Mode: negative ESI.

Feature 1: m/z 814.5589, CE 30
strong, over 30%:
740.5242 277.2162 [C18H29O2-] 255.2320 [C16H31O2-]
weak, up to 5%:
480.3102 224.0672 [C7H15NO5P-] 168.0419 [C4H11NO4P-]
Call: PC 16:0_18:3, C42H78NO8P, [M+CH3COO]-; phosphatidylcholine by its class-specific fragments. RT = 289 s

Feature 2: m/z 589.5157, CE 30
strong, over 30%:
589.5158 [precursor] 283.2631 [C18H35O2-]
Call: Composition C36H70NaO4-; not identified further. This ion alone may not settle the call. Estimated probability 0.96. RT = 192 s

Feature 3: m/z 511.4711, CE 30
strong, over 30%:
255.2318 [C16H31O2-]
medium, 5 to 30%:
200.1413
weak, up to 5%:
232.9229
Call: Composition C32H63O4-; not identified further. Estimated probability 0.96. RT = 140 s

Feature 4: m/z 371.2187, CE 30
strong, over 30%:
303.2318 [C20H31O2- (CHNaO2 lost)]
medium, 5 to 30%:
371.2229
weak, up to 5%:
259.2400 205.1955 [C15H25-] 203.1953
Call: Composition C21H32NaO4-; not identified further. Class: Fatty Acyls. This ion alone may not settle the call. Estimated probability 0.92. RT = 109 s

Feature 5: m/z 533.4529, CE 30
strong, over 30%:
533.4523 [precursor] 255.2318 [C16H31O2-]
Call: Composition C32H62NaO4-; not identified further. This ion alone may not settle the call. Estimated probability 0.94. RT = 141 s

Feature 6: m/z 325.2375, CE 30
strong, over 30%:
279.2315 [C18H31O2- (CH2O2 lost)]
medium, 5 to 30%:
304.2246 214.0696 104.0018 71.8889
Call: Composition C19H33O4-; not identified further. Estimated probability 1.00. RT = 117 s

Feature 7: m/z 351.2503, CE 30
strong, over 30%:
283.2630 [C18H35O2- (CHNaO2 lost)]
medium, 5 to 30%:
351.2505 [precursor]
Call: Composition C19H36NaO4-; not identified further. This ion alone may not settle the call. Estimated probability 0.98. RT = 192 s

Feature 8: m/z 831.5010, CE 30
strong, over 30%:
831.4995 [precursor] 277.2162 [C18H29O2-] 255.2317 [C16H31O2-] 241.0109 [C6H10O8P-]
medium, 5 to 30%:
553.2807 391.2231 [C19H36O6P-] 304.1968 297.0370 [C9H14O9P-] 223.0000 [C6H8O7P-] 152.9946 [C3H6O5P-] 78.9575
weak, up to 5%:
485.3538 273.9221 76.9314
Call: Level 3: PI 16:0_18:3 | C43H77O13P | [M-H]-. Double-bond positions are not determined. RT = 229 s

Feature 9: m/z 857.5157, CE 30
strong, over 30%:
857.5173 [precursor] 279.2319 [C18H31O2-]
medium, 5 to 30%:
577.2737 [C27H46O11P-] 415.2235 [C21H36O6P-] 241.0100 [C6H10O8P-] 222.9988 152.9946 [C3H6O5P-] 78.9573
weak, up to 5%:
373.9958 218.8732 201.2569 201.2378 88.9511
Call: [M-H]- of PI 18:2_18:2, C45H79O13P (rule-based lipid annotation). Chain lengths come from the fragments; sn-positions and double-bond positions are open. RT = 231 s

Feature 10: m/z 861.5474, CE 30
strong, over 30%:
861.5463 [precursor] 283.2636 [C18H35O2-] 279.2321 [C18H31O2-] 241.0106 [C6H10O8P-]
medium, 5 to 30%:
581.3087 [C27H50O11P-] 419.2549 203.1729 78.9576
weak, up to 5%:
654.5780 491.2612 [C20H44O11P-] 253.8946 204.0791 152.9946 [C3H6O5P-]
Call: Head-group and chain ions give phosphatidylinositol: PI 18:0_18:2, C45H83O13P, [M-H]-. RT = 277 s

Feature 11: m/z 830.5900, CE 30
strong, over 30%:
770.5690 [C43H81NO8P- (C2H4O2 lost)] 283.2637 [C18H35O2-] 279.2317 [C18H31O2-]
weak, up to 5%:
777.8878 563.0926 535.1862 507.9849 237.0805 85.0252 83.0086
Call: Level 3: PC 18:0_18:2 | C44H84NO8P | [M+HCOO]-. RT = 346 s

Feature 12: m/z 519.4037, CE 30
strong, over 30%:
473.3986 [C31H53O3- (CH2O2 lost)]
Call: Composition C32H55O5-; not identified further. Estimated probability 0.94. RT = 332 s

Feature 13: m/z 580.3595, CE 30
strong, over 30%:
506.3228 [C25H49NO7P- (C3H6O2 lost)] 281.2473 [C18H33O2-]
medium, 5 to 30%:
224.0680 [C7H15NO5P-]
weak, up to 5%:
242.0785 168.0415 78.9573
Call: Composition C28H55NO9P-; not identified further. Class: Glycerophospholipids. Estimated probability 1.00. RT = 94 s

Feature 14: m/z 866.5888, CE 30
strong, over 30%:
792.5554 329.2469 [C22H33O2-] 303.2312 [C20H31O2-] 281.2467 [C18H33O2-] 255.2324 [C16H31O2-]
medium, 5 to 30%:
706.6216 645.9706 594.9571 202.7899 120.8679
Call: Level 3: PC 38:5 | C46H82NO8P | [M+CH3COO]-. RT = 303 s

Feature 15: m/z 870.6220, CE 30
strong, over 30%:
305.2473 [C20H33O2-] 283.2635 [C18H35O2-]
medium, 5 to 30%:
796.5836 [C45H83NO8P- (C3H6O2 lost)]
weak, up to 5%:
424.9679 156.1574
Call: Head-group and chain ions give phosphatidylcholine: PC 18:0_20:3, C46H86NO8P, [M+CH3COO]-. RT = 355 s

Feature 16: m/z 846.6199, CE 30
strong, over 30%:
772.5841 [C43H83NO8P- (C3H6O2 lost)] 283.2632 [C18H35O2-] 281.2475 [C18H33O2-]
weak, up to 5%:
779.8198 724.9753 540.0339 441.8856 309.2790 [C20H37O2-] 281.2126 203.9010 168.0416
Call: Fragments are those of a phosphatidylcholine. Mass fits PC 18:0_18:1, C44H86NO8P, as [M+CH3COO]-. RT = 374 s

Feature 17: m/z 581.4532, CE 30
strong, over 30%:
581.4523 [precursor] 279.2316 [C18H31O2-]
Call: Composition C36H62NaO4-; not identified further. This ion alone may not settle the call. Estimated probability 0.94. RT = 118 s

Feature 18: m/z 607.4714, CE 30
strong, over 30%:
303.2315 [C20H31O2-]
medium, 5 to 30%:
259.2425 [C19H31-] 199.1723
weak, up to 5%:
388.3173 344.0337 339.9644 225.7461 199.1903 141.9941
Call: Composition C40H63O4-; not identified further. Estimated probability 0.91. RT = 109 s

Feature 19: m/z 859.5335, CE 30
strong, over 30%:
859.5327 [precursor] 281.2471 [C18H33O2-] 279.2315 [C18H31O2-] 241.0100 [C6H10O8P-]
medium, 5 to 30%:
579.2892 [C27H48O11P-] 294.7946 223.0009 [C6H8O7P-] 203.1853 152.9948 [C3H6O5P-] 78.9575
weak, up to 5%:
417.2401 335.2989 231.9794 130.9164 98.1313 87.8611
Call: Fragments are those of a phosphatidylinositol. Mass fits PI 18:1_18:2, C45H81O13P, as [M-H]-. Double-bond positions are not determined. RT = 251 s

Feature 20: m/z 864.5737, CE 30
strong, over 30%:
790.5377 [C45H77NO8P- (C3H6O2 lost)] 327.2317 [C22H31O2-] 255.2318 [C16H31O2-]
medium, 5 to 30%:
480.3089 283.2414 [C21H31-] 224.0691 [C7H15NO5P-] 168.0413 [C4H11NO4P-] 78.9574
weak, up to 5%:
255.2622 229.1927 203.1774
Call: PC 16:0_22:6, C46H80NO8P, [M+CH3COO]-; phosphatidylcholine by its class-specific fragments. RT = 290 s

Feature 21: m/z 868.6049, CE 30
strong, over 30%:
794.5688 [C45H81NO8P- (C3H6O2 lost)] 303.2318 [C20H31O2-] 283.2634 [C18H35O2-]
medium, 5 to 30%:
197.2187
weak, up to 5%:
508.3375 372.9749 304.2180 262.1534 259.2419 224.0674 168.0416 78.9575
Call: Fragments are those of a phosphatidylcholine. Mass fits PC 18:0_20:4, C46H84NO8P, as [M+CH3COO]-. RT = 338 s

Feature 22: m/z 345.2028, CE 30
strong, over 30%:
277.2160 [C18H29O2- (CHNaO2 lost)]
medium, 5 to 30%:
345.2026 [precursor]
Call: Composition C19H30NaO4-; not identified further. This ion alone may not settle the call. Estimated probability 0.92. RT = 88 s

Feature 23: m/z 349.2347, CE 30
strong, over 30%:
281.2474 [C18H33O2- (CHNaO2 lost)]
medium, 5 to 30%:
349.2340 [precursor]
Call: Composition C19H34NaO4-; not identified further. This ion alone may not settle the call. Estimated probability 0.98. RT = 154 s

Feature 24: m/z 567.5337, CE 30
strong, over 30%:
283.2631 [C18H35O2-]
Call: Composition C36H71O4-; not identified further. Estimated probability 0.95. RT = 192 s

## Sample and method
Organism or sample type: Homo sapiens
Instrument: Thermo Q Exactive Plus Orbitrap
Study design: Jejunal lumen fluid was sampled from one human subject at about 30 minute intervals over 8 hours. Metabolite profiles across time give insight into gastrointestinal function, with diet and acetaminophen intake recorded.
Sample: time: time point 5; material: jejunum lumen supernatant; method: CSH, negative mode; factor: Time point 5
Dataset: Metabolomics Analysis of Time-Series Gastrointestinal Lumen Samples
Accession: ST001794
